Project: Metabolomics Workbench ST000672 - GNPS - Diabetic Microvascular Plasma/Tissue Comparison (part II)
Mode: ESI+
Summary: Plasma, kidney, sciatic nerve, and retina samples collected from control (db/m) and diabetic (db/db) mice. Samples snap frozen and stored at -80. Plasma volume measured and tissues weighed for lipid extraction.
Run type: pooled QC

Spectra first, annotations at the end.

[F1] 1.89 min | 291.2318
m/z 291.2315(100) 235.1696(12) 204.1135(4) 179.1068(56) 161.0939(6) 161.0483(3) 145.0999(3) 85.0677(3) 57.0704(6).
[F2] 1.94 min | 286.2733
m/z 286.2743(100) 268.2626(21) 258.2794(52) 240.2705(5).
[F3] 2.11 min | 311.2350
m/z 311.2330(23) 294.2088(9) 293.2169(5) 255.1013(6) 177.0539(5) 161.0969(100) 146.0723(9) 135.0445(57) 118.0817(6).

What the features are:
F1 (291.2318): C19H31O2+; most likely C19H30O2 as [M+H]+. No structure assigned.
Peak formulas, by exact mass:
- 291.2315: precursor
- 235.1696: C15H23O2+ (loss of C4H8)
- 179.1068: C11H15O2+ (loss of C8H16)
- 57.0704: C4H9+
Ranked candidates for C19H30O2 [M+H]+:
- 1-(3,5-ditert-butyl-4-hydroxyphenyl)pentan-1-one, CCCCC(=O)c1cc(C(C)(C)C)c(O)c(C(C)(C)C)c1: 0.10
- something else: 0.90
F2 (286.2733): C17H36NO2+; most likely C17H35NO2 as [M+H]+. No structure assigned. Estimated probability 0.94.
Peak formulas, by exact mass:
- 286.2743: precursor
- 268.2626: C17H34NO+ (loss of H2O)
- 258.2794: C16H36NO+ (loss of CO)
F3 (311.2350): The ion is C20H32NaO+. This ion alone may not settle the call.
Peak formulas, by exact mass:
- 311.2330: precursor
- 161.0969: C11H13O+ (loss of C9H19Na)
